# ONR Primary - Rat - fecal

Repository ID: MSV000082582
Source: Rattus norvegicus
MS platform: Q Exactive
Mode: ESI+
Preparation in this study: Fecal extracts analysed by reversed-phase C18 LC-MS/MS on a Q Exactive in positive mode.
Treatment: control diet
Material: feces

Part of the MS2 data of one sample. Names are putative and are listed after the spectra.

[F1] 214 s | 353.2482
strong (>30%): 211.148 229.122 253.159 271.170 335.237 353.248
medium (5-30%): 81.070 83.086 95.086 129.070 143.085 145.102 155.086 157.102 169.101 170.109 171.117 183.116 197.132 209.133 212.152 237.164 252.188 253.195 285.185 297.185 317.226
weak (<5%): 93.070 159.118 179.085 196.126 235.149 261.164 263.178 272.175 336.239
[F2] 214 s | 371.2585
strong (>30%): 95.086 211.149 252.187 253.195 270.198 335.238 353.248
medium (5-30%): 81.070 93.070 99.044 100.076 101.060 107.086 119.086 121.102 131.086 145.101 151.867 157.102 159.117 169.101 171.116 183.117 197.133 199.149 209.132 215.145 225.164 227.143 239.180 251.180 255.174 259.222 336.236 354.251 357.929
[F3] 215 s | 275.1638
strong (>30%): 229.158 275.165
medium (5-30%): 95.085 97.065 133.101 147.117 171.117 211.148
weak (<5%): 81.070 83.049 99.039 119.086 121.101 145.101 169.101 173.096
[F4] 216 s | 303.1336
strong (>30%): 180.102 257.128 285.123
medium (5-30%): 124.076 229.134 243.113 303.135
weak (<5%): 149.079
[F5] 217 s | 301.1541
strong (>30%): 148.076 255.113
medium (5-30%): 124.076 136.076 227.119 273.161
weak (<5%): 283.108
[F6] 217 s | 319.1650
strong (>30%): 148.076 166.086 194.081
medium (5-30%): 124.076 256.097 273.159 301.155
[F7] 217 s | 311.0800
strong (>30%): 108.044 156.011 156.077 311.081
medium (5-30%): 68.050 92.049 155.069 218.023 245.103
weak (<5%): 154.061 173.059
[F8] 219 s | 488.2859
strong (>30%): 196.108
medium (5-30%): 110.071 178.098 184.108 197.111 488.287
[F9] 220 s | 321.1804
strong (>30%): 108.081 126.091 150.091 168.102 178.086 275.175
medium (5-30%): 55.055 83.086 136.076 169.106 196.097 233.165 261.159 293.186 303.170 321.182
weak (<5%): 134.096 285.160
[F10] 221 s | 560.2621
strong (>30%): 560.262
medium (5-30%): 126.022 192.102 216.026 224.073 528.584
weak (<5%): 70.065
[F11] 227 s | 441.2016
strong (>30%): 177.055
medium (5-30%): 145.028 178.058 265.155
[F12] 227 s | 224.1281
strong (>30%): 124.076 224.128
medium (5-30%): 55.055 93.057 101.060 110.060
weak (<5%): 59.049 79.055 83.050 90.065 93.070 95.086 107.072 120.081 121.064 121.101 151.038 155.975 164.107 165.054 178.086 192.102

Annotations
F1 (353.2482): Composition C24H33O2+; not identified further. Likely class: Steroids and steroid derivatives.
Peak assignments: 81.070 = C6H9+; 83.086 = C6H11+; 93.070 = C7H9+; 95.086 = C7H11+; 129.070 = C10H9+; 143.085 = C11H11+; 145.102 = C11H13+; 155.086 = C12H11+; 157.102 = C12H13+; 159.118 = C12H15+; 169.101 = C13H13+; 170.109 = C13H14+•; 171.117 = C13H15+; 179.085 = C14H11+; 183.116 = C14H15+; 197.132 = C15H17+; 209.133 = C16H17+; 211.148 = C16H19+; 229.122 = C15H17O2+; 235.149 = C18H19+; 237.164 = C18H21+; 252.188 = C19H24+•; 253.159 = C18H21O+; 253.195 = C19H25+; 271.170 = C18H23O2+ loss of C6H10; 285.185 = C19H25O2+ loss of C5H8; 297.185 = C20H25O2+ loss of C4H8; 317.226 = C24H29+ loss of 2 H2O; 335.237 = C24H31O+ loss of H2O; 353.248 = C24H33O2+ (precursor)
F2 (371.2585): Composition C24H35O3+; not identified further. Likely class: Steroids and steroid derivatives.
Peak assignments: 81.070 = C6H9+; 93.070 = C7H9+; 95.086 = C7H11+; 99.044 = C5H7O2+; 101.060 = C5H9O2+; 107.086 = C8H11+; 119.086 = C9H11+; 121.102 = C9H13+; 131.086 = C10H11+; 145.101 = C11H13+; 157.102 = C12H13+; 159.117 = C12H15+; 169.101 = C13H13+; 171.116 = C13H15+; 183.117 = C14H15+; 197.133 = C15H17+; 199.149 = C15H19+; 209.132 = C16H17+; 211.149 = C16H19+; 225.164 = C17H21+; 227.143 = C16H19O+; 239.180 = C18H23+; 251.180 = C19H23+; 252.187 = C19H24+•; 253.195 = C19H25+; 255.174 = C18H23O+; 270.198 = C19H26O+•; 335.238 = C24H31O+ loss of 2 H2O; 353.248 = C24H33O2+ loss of H2O
F3 (275.1638): Composition C17H23O3+; not identified further.
Peak assignments: 81.070 = C6H9+; 83.049 = C5H7O+; 95.085 = C7H11+; 97.065 = C6H9O+; 119.086 = C9H11+; 121.101 = C9H13+; 133.101 = C10H13+; 145.101 = C11H13+; 147.117 = C11H15+; 169.101 = C13H13+; 171.117 = C13H15+; 173.096 = C12H13O+; 211.148 = C16H19+ loss of CH2O2 + H2O; 229.158 = C16H21O+ loss of CH2O2; 275.165 = C17H23O3+ (precursor)
F4 (303.1336): C16H19N2O4+; most likely C16H18N2O4 as [M+H]+. No structure assigned.
Structure candidates for C16H18N2O4 [M+H]+, most likely first: 17% C=CC1=C(C)C(=CC2=C(C)C(CCC(=O)O)C(=O)N2)NC1=O; 83% other
Peak assignments: 124.076 = C7H10NO+; 180.102 = C10H14NO2+; 229.134 = C14H17N2O+ loss of C2H2O3; 243.113 = C14H15N2O2+ loss of C2H4O2; 257.128 = C15H17N2O2+ loss of CH2O2; 285.123 = C16H17N2O3+ loss of H2O; 303.135 = C16H19N2O4+ (precursor)
F5 (301.1541): Composition C17H21N2O3+; not identified further.
Peak assignments: 124.076 = C7H10NO+; 136.076 = C8H10NO+; 148.076 = C9H10NO+; 255.113 = C15H15N2O2+ loss of C2H6O; 273.161 = C16H21N2O2+ loss of CO
F6 (319.1650): C17H23N2O4+; most likely C17H22N2O4 as [M+H]+. No structure assigned.
Peak assignments: 124.076 = C7H10NO+; 148.076 = C9H10NO+; 166.086 = C9H12NO2+; 194.081 = C10H12NO3+; 256.097 = C15H14NO3+ loss of C2H9NO; 273.159 = C16H21N2O2+ loss of CH2O2; 301.155 = C17H21N2O3+ loss of H2O
F7 (311.0800): [M+H]+, C12H14N4O4S, COc1cc(NS(=O)(=O)c2ccc(N)cc2)nc(OC)n1, Sulfadimethoxine [level 2] Ambiguous: Sulfadoxine (COc1ncnc(NS(=O)(=O)c2ccc(N)cc2)c1OC) fits too. Compound class: Benzenoids / Benzene and substituted derivatives.
Peak assignments: 92.049 = C6H6N+; 108.044 = C6H6NO+; 154.061 = C6H8N3O2+; 156.011 = C6H6NO2S+; 156.077 = C6H10N3O2+; 218.023 = C6H8N3O4S+ loss of C6H7N; 245.103 = C12H13N4O2+ loss of H2O2S; 311.081 = C12H15N4O4S+ (precursor)
F8 (488.2859): Unassigned.
F9 (321.1804): C17H25N2O4+; most likely C17H24N2O4 as [M+H]+. No structure assigned.
Peak assignments: 55.055 = C4H7+; 83.086 = C6H11+; 108.081 = C7H10N+; 126.091 = C7H12NO+; 134.096 = C9H12N+; 136.076 = C8H10NO+; 150.091 = C9H12NO+; 168.102 = C9H14NO2+; 178.086 = C10H12NO2+; 196.097 = C10H14NO3+; 233.165 = C14H21N2O+ loss of C3H4O3; 261.159 = C15H21N2O2+ loss of C2H4O2; 275.175 = C16H23N2O2+ loss of CH2O2; 285.160 = C17H21N2O2+ loss of 2 H2O; 293.186 = C16H25N2O3+ loss of CO; 303.170 = C17H23N2O3+ loss of H2O; 321.182 = C17H25N2O4+ (precursor)
F10 (560.2621): No confident match or formula.
F11 (441.2016): Putatively Diferuloyl putrescine (C24H28N2O6, [M+H]+): COc1cc(C=CC(=O)NCCCCNC(=O)C=Cc2ccc(O)c(OC)c2)ccc1O.
Peak assignments: 145.028 = C9H5O2+; 177.055 = C10H9O3+ feruloyl acylium; 265.155 = C14H21N2O3+ (piece *NCCCCNC(=O)C=Cc1ccc(O)c(OC)c1)
F12 (224.1281): Composition C12H18NO3+; not identified further.
Peak assignments: 55.055 = C4H7+; 59.049 = C3H7O+; 79.055 = C6H7+; 83.050 = C5H7O+; 93.057 = C6H7N+•; 93.070 = C7H9+; 95.086 = C7H11+; 101.060 = C5H9O2+; 110.060 = C6H8NO+; 120.081 = C8H10N+; 121.064 = C8H9O+; 121.101 = C9H13+; 124.076 = C7H10NO+; 164.107 = C10H14NO+ loss of C2H4O2; 165.054 = C9H9O3+ loss of C3H9N; 178.086 = C10H12NO2+ loss of C2H6O; 192.102 = C11H14NO2+ loss of CH4O; 224.128 = C12H18NO3+ (precursor)
